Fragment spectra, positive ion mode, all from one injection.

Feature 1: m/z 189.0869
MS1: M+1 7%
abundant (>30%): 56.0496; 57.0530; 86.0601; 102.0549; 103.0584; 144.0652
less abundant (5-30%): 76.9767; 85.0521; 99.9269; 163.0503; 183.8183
Composition C7H13N2O4+; not identified further. Estimated probability 0.94. Retention 9.9 min. Energy setting: 35.
Annotated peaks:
144.0652 C6H10NO3+ (loss of CH3NO)
102.0549 C4H8NO2+ (loss of C3H5NO2)
86.0601 C4H8NO+
56.0496 C3H6N+

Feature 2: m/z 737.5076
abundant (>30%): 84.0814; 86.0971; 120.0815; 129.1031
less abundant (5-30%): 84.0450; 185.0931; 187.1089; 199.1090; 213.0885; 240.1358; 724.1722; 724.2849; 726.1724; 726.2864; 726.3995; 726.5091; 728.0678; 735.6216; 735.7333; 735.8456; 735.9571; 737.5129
No confident match or formula. Retention 10.1 min. Energy setting: 35.

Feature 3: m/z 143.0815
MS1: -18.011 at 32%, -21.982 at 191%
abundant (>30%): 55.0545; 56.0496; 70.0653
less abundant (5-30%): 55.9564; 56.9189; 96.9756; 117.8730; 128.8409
Composition C6H11N2O2+; not identified further. Estimated probability 0.99. Retention 10.1 min. Energy setting: 35.
Annotated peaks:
70.0653 C4H8N+ (loss of C2H3NO2)
56.0496 C3H6N+ (loss of C3H5NO2)
55.0545 C4H7+ (loss of C2H4N2O2)

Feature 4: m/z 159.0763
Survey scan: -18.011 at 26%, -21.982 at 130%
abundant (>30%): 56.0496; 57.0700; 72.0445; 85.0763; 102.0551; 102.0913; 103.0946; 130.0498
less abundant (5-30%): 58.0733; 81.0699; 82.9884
Composition C6H11N2O3+; not identified further. Class: Carboxylic acids and derivatives. Estimated probability 0.99. Retention 10.2 min. Energy setting: 35.
Annotated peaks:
130.0498 C5H8NO3+ (loss of CH3N)
102.0551 C4H8NO2+ (loss of C2H3NO)
85.0763 C4H9N2+ (loss of C2H2O3)
72.0445 C3H6NO+ (loss of C3H5NO2)
57.0700 C4H9+
56.0496 C3H6N+
Possible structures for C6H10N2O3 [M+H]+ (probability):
3-oxo-1,4-diazepane-5-carboxylic acid, O=C1CNCCC(C(=O)O)N1, p=6%
1-(2-aminoacetyl)azetidine-2-carboxylic acid, NCC(=O)N1CCC1C(=O)O, p=5%
2-(2-oxopiperazin-1-yl)acetic acid, O=C(O)CN1CCNCC1=O, p=5%
7-oxo-1,3-diazepane-4-carboxylic acid, O=C1CCC(C(=O)O)NCN1, p=3%
none of these, p=81%

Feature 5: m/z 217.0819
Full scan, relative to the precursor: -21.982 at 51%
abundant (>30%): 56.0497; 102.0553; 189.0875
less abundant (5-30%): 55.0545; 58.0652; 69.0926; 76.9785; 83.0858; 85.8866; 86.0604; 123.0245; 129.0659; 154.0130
Ion formula probably C8H13N2O5+. Estimated probability 0.84. Retention 10.2 min. Energy setting: 35.
Annotated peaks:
189.0875 C7H13N2O4+ (loss of CO)
154.0130 C6H4NO4+ (loss of C2H9NO)
129.0659 C5H9N2O2+ (loss of C3H4O3)
102.0553 C4H8NO2+
86.0604 C4H8NO+
83.0858 C6H11+
58.0652 C3H8N+
56.0497 C3H6N+
55.0545 C4H7+
Possible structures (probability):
Ethylenediaminetriacetic acid, O=C(O)CNCCN(CC(=O)O)CC(=O)O as [M+H-H2O]+, p=13%
NCCC1NC(=O)COC(=O)COC1=O as [M+H]+ (in silico), p=3%
none of these, p=84%

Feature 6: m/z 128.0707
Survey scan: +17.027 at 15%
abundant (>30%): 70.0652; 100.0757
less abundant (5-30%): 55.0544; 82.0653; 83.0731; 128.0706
Composition C6H10NO2+; not identified further. Estimated probability 0.99. Retention 10.2 min. Energy setting: 35.
Annotated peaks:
128.0706 precursor
100.0757 C5H10NO+ (loss of CO)
82.0653 C5H8N+ (loss of CH2O2)
70.0652 C4H8N+ (loss of C2H2O2)
55.0544 C4H7+ (loss of C2H3NO2)
Possible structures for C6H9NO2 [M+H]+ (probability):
5,6,7,7a-tetrahydro-3H-pyrrolo[1,2-c][1,3]oxazol-1-one, O=C1OCN2CCCC12, p=21%
none of these, p=79%

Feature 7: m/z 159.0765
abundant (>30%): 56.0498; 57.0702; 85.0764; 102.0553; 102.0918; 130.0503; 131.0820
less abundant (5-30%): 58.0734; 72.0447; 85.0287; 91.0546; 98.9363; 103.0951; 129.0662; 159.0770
Composition C6H11N2O3+; not identified further. Estimated probability 0.99. Retention 10.3 min. Energy setting: 35.
Annotated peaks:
159.0770 precursor
131.0820 C5H11N2O2+ (loss of CO)
130.0503 C5H8NO3+ (loss of CH3N)
129.0662 C5H9N2O2+ (loss of CH2O)
102.0553 C4H8NO2+ (loss of C2H3NO)
85.0764 C4H9N2+ (loss of C2H2O3)
85.0287 C4H5O2+ (loss of C2H6N2O)
72.0447 C3H6NO+ (loss of C3H5NO2)
57.0702 C4H9+
56.0498 C3H6N+
Possible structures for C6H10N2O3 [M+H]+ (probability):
3-oxo-1,4-diazepane-5-carboxylic acid, O=C1CNCCC(C(=O)O)N1, p=6%
1-(2-aminoacetyl)azetidine-2-carboxylic acid, NCC(=O)N1CCC1C(=O)O, p=5%
2-(2-oxopiperazin-1-yl)acetic acid, O=C(O)CN1CCNCC1=O, p=5%
7-oxo-1,3-diazepane-4-carboxylic acid, O=C1CCC(C(=O)O)NCN1, p=3%
none of these, p=81%

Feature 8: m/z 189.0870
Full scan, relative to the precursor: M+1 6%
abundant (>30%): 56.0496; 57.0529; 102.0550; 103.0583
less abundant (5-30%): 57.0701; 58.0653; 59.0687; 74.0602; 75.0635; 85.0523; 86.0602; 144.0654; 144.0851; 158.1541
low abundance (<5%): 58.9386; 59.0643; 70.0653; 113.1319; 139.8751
Composition C7H13N2O4+; not identified further. Estimated probability 0.94. Retention 10.3 min. Energy setting: 35.
Annotated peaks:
144.0654 C6H10NO3+ (loss of CH3NO)
102.0550 C4H8NO2+ (loss of C3H5NO2)
86.0602 C4H8NO+
74.0602 C3H8NO+
70.0653 C4H8N+
58.0653 C3H8N+
57.0701 C4H9+
56.0496 C3H6N+

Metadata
MS platform: Thermo Orbitrap ID-X tribrid
Run type: pooled QC
Sample: chromatography: Reversed phase; Thermo Accucore C18 (100 2.1mm, 2.6um); material: Blood (plasma)
Project: Metabolomics of COVID patients
